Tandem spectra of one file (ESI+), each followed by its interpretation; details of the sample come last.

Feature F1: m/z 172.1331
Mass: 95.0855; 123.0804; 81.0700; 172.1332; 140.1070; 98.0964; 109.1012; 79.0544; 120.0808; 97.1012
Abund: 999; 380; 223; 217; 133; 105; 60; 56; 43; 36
label: C7H11+; C8H11O+; C6H9+; precursor; C8H14NO+; C6H12N+; C8H13+; C6H7+; C8H10N+; -
-> Composition C9H18NO2+; not identified further. RT 4.9 min.

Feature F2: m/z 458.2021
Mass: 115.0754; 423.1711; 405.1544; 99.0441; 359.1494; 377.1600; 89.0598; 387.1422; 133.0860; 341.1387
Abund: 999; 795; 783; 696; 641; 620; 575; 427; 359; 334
label: C6H11O2+; -; C21H25O8+; C5H7O2+; C20H23O6+; C20H25O7+; C4H9O2+; -; C6H13O3+; C20H21O5+
-> Composition C21H32NO10+; not identified further. RT 4.9 min.

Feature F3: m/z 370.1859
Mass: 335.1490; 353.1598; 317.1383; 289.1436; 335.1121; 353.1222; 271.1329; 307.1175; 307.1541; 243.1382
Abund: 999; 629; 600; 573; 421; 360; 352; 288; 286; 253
label: C18H23O6+; C18H25O7+; C18H21O5+; C17H21O4+; -; -; C17H19O3+; C16H19O6+; C17H23O5+; C16H19O2+
-> Likely formula C18H24O7 ([M+NH4]+, ion C18H28NO7+). RT 4.9 min.

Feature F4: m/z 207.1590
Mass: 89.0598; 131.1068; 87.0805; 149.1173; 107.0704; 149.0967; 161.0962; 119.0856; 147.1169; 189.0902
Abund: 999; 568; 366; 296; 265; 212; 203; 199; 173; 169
label: C4H9O2+; C7H15O2+; C5H11O+; C7H17O3+; C4H11O3+; -; -; C9H11+; -; -
-> Likely formula C10H22O4 ([M+H]+, ion C10H23O4+). Likely class: Organooxygen compounds. RT 4.9 min.

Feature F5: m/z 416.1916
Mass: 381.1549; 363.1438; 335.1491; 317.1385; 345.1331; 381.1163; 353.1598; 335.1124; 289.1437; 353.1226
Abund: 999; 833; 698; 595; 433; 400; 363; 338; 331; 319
label: C19H25O8+; C19H23O7+; C18H23O6+; C18H21O5+; C19H21O6+; -; C18H25O7+; C17H19O7+; C17H21O4+; C17H21O8+
-> Likely formula C19H26O9 ([M+NH4]+, ion C19H30NO9+). RT 5.0 min.

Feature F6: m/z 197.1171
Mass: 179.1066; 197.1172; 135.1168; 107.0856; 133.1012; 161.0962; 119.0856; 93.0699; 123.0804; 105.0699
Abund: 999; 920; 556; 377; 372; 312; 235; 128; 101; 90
label: C11H15O2+; precursor; C10H15+; C8H11+; C10H13+; C11H13O+; C9H11+; C7H9+; C8H11O+; C8H9+
-> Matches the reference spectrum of Loliolide. Formula C11H16O3, ion [M+H]+, structure CC1(C)CC(O)CC2(C)OC(=O)C=C12. Compound class: Organoheterocyclic compounds / Benzofurans. RT 5.0 min.

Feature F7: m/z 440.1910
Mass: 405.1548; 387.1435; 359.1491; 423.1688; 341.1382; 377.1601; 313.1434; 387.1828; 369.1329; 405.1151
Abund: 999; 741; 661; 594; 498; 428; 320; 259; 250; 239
label: C21H25O8+; C21H23O7+; C20H23O6+; -; C20H21O5+; C20H25O7+; C19H21O4+; -; C21H21O6+; -
-> Likely formula C21H26O9 ([M+NH4]+, ion C21H30NO9+). RT 5.0 min.

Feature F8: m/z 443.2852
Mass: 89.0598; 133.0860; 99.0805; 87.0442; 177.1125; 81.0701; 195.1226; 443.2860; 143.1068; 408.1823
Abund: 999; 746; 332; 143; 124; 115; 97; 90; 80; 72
label: C4H9O2+; C6H13O3+; C6H11O+; C4H7O2+; C8H17O4+; C6H9+; C8H19O5+; precursor; C8H15O2+; -
-> Likely formula C20H42O10 ([M+H]+, ion C20H43O10+). Likely class: Organooxygen compounds. RT 5.0 min.
Candidates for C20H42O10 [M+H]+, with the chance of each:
- CCC(CO)(COCCOCCOCCO)COCCOCCOCCOCCO (in silico) (8%)
- CCC(COCCOCCO)(COCCOCCO)COCCOCCOCCO (7%)
- CCC(O)COCCOCCOCCOCCOCCOCCOCCOCCO (4%)
- OCCOCCOCCOCCOCCCCC(O)COCCOCCOCCO (in silico) (3%)
- something else (78%)

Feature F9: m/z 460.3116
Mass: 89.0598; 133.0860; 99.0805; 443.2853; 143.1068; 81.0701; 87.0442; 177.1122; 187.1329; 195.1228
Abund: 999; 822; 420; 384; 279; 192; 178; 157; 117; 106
label: C4H9O2+; C6H13O3+; C6H11O+; C20H43O10+; C8H15O2+; C6H9+; C4H7O2+; C8H17O4+; C10H19O3+; C8H19O5+
-> Likely formula C20H42O10 ([M+NH4]+, ion C20H46NO10+). Likely class: Organooxygen compounds. RT 5.0 min.

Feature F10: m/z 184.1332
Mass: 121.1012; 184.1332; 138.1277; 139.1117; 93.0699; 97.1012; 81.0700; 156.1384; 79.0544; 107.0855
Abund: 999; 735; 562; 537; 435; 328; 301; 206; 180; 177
label: C9H13+; precursor; C9H16N+; C9H15O+; C7H9+; C7H13+; C6H9+; C9H18NO+; C6H7+; C8H11+
-> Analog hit: Sebacic acid | O=C(O)CCCCCCCCC(=O)O | [M+H-H2O]+ | delta -0.9840 | +HN -O. That gives C10H18NO2+. Treat the relationship as a lead only. RT 5.0 min.

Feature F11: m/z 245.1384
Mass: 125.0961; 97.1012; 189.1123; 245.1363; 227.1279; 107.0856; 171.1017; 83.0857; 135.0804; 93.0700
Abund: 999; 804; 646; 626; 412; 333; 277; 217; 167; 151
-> Unknown. RT 5.1 min.

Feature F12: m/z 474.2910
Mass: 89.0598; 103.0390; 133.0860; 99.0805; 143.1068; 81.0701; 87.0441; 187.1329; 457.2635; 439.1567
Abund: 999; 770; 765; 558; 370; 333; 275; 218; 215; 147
label: C4H9O2+; C4H7O3+; C6H13O3+; C6H11O+; C8H15O2+; C6H9+; C4H7O2+; C10H19O3+; C20H41O11+; -
-> Likely formula C20H40O11 ([M+NH4]+, ion C20H44NO11+). RT 5.1 min.

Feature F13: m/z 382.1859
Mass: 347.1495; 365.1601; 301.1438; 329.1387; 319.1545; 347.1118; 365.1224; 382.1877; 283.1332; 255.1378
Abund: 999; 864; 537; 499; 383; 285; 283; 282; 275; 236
label: C19H23O6+; C19H25O7+; C18H21O4+; C19H21O5+; C18H23O5+; -; -; precursor; C18H19O3+; C17H19O2+
-> Likely formula C19H24O7 ([M+NH4]+, ion C19H28NO7+). RT 5.1 min.

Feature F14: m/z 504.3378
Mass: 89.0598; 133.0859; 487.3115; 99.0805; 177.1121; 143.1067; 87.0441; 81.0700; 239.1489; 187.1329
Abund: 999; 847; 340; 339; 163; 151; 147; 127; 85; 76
label: C4H9O2+; C6H13O3+; C22H47O11+; C6H11O+; C8H17O4+; C8H15O2+; C4H7O2+; C6H9+; C10H23O6+; C10H19O3+
-> Likely formula C22H46O11 ([M+NH4]+, ion C22H50NO11+). Likely class: Organooxygen compounds. RT 5.2 min.

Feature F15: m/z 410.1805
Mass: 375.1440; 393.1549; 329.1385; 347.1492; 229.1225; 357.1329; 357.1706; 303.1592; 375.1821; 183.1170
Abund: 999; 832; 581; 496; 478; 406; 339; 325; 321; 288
label: C20H23O7+; C20H25O8+; C19H21O5+; C19H23O6+; C15H17O2+; C20H21O6+; -; C18H23O4+; -; C14H15+
-> Likely formula C20H24O8 ([M+NH4]+, ion C20H28NO8+). RT 5.3 min.

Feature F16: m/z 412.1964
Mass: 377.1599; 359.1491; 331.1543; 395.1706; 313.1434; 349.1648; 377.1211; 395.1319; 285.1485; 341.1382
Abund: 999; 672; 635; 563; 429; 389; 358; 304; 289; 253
label: C20H25O7+; C20H23O6+; C19H23O5+; C20H27O8+; C19H21O4+; C19H25O6+; -; -; C18H21O3+; C20H21O5+
-> Likely formula C20H26O8 ([M+NH4]+, ion C20H30NO8+). RT 5.3 min.

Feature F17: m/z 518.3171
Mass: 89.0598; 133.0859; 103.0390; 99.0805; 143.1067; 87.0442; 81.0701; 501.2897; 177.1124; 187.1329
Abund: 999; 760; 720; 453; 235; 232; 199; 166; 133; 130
label: C4H9O2+; C6H13O3+; C4H7O3+; C6H11O+; C8H15O2+; C4H7O2+; C6H9+; C22H45O12+; C8H17O4+; C10H19O3+
-> Likely formula C22H44O12 ([M+NH4]+, ion C22H48NO12+). RT 5.3 min.

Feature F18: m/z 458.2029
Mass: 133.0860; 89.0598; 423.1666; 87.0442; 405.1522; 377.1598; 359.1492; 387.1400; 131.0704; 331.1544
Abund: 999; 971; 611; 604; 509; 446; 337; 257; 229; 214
label: C6H13O3+; C4H9O2+; -; C4H7O2+; -; C20H25O7+; C20H23O6+; -; C6H11O3+; C19H23O5+
-> Likely formula C21H28O10 ([M+NH4]+, ion C21H32NO10+). RT 5.3 min.

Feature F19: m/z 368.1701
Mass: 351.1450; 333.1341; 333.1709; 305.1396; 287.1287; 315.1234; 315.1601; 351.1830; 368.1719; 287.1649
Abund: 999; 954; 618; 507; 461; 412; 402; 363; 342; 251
label: C18H23O7+; C18H21O6+; -; -; C17H19O4+; C18H19O5+; -; -; precursor; -
-> Likely formula C18H22O7 ([M+NH4]+, ion C18H26NO7+). RT 5.3 min.

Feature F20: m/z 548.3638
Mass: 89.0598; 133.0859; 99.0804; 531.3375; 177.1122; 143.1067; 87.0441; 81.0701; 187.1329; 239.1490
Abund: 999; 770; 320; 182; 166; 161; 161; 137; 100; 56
label: C4H9O2+; C6H13O3+; C6H11O+; C24H51O12+; C8H17O4+; C8H15O2+; C4H7O2+; C6H9+; C10H19O3+; C10H23O6+
-> Likely formula C24H50O12 ([M+NH4]+, ion C24H54NO12+). Likely class: Organooxygen compounds. RT 5.3 min.

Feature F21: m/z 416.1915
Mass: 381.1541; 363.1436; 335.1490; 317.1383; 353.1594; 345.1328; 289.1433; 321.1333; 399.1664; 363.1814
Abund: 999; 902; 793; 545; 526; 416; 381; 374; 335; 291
label: C19H25O8+; C19H23O7+; C18H23O6+; C18H21O5+; C18H25O7+; C19H21O6+; C17H21O4+; C17H21O6+; -; -
-> Likely formula C19H26O9 ([M+NH4]+, ion C19H30NO9+). RT 5.4 min.

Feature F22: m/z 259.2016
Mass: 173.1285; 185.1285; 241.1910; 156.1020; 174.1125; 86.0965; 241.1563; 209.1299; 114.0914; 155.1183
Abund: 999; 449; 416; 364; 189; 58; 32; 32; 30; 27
label: C8H17N2O2+; C9H17N2O2+; C13H25N2O2+; C8H14NO2+; C8H16NO3+; C5H12N+; -; -; -; -
-> Likely formula C13H26N2O3 ([M+H]+, ion C13H27N2O3+). RT 5.4 min.

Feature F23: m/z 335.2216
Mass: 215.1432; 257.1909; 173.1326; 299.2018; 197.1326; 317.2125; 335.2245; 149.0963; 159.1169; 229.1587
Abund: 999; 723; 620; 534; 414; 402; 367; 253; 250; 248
label: C15H19O+; C18H25O+; C13H17+; -; -; -; precursor; C10H13O+; C12H15+; C16H21O+
-> Composition C20H31O4+; not identified further. RT 5.4 min.

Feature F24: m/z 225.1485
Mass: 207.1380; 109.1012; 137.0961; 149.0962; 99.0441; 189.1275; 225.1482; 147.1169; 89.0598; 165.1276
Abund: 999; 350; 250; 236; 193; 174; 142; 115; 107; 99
label: C13H19O2+; C8H13+; C9H13O+; C10H13O+; C5H7O2+; C13H17O+; precursor; C11H15+; -; C11H17O+
-> Likely formula C13H20O3 ([M+H]+, ion C13H21O3+). RT 5.4 min.

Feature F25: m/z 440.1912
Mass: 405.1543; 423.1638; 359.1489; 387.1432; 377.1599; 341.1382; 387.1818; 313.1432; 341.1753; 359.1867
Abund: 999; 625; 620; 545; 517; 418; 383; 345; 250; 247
label: C21H25O8+; C21H27O9+; C20H23O6+; C21H23O7+; C20H25O7+; C20H21O5+; -; C19H21O4+; -; -
-> Likely formula C21H26O9 ([M+NH4]+, ion C21H30NO9+). RT 5.4 min.

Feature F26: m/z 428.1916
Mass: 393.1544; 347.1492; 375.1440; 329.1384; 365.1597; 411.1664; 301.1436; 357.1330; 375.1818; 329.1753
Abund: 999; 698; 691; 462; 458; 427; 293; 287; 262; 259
label: C20H25O8+; C19H23O6+; C20H23O7+; C19H21O5+; C19H25O7+; -; C18H21O4+; C20H21O6+; -; -
-> Likely formula C20H26O9 ([M+NH4]+, ion C20H30NO9+). RT 5.4 min.

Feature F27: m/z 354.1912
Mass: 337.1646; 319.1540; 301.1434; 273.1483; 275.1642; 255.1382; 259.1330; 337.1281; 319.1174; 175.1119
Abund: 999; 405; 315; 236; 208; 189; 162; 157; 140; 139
label: C18H25O6+; C18H23O5+; C18H21O4+; C17H21O3+; C17H23O3+; C17H19O2+; C16H19O3+; -; -; C12H15O+
-> Likely formula C18H24O6 ([M+NH4]+, ion C18H28NO6+). RT 5.4 min.

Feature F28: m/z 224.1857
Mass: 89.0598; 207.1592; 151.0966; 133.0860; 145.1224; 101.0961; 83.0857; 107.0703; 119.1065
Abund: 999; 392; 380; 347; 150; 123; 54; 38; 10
label: C4H9O2+; C10H23O4+; C6H15O4+; -; C8H17O2+; C6H13O+; C6H11+; -; -
-> Best structure, with high confidence: Triethylene glycol monobutyl ether, CCCCOCCOCCOCCO (C10H22O4, [M+NH4]+). Likely class: Organooxygen compounds. RT 5.4 min.
Candidates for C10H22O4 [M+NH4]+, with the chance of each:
- Triethylene glycol monobutyl ether, CCCCOCCOCCOCCO (96%)
- something else (4%)

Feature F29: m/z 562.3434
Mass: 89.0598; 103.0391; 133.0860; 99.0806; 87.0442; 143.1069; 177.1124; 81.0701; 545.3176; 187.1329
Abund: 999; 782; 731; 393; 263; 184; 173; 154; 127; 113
label: C4H9O2+; C4H7O3+; C6H13O3+; C6H11O+; C4H7O2+; C8H15O2+; C8H17O4+; C6H9+; C24H49O13+; C10H19O3+
-> Likely formula C24H48O13 ([M+NH4]+, ion C24H52NO13+). RT 5.4 min.

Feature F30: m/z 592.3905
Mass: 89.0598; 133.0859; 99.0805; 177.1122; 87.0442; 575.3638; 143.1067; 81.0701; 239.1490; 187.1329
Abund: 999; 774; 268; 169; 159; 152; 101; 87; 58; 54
label: C4H9O2+; C6H13O3+; -; C8H17O4+; C4H7O2+; C26H55O13+; -; -; -; -
-> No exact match. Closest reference: dodecaethylene glycol, OCCOCCOCCOCCOCCOCCOCCOCCOCCOCCOCCOCCO ([M+NH4]+ 564.3590), shifted by +28.0313 (+C2H4). Likely C26H54O13, observed as [M+NH4]+. The scaffold is a hypothesis. RT 5.4 min.

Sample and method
Source given for the study: environmental samples
Acquired on: Q Exactive
Study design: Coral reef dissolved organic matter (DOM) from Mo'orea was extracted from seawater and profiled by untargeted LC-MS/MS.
Run details: material: seawater DOM (PPL extract); method: Q Exactive LC-MS/MS, PPL extract; setting: coral reef, Mo'orea
Project: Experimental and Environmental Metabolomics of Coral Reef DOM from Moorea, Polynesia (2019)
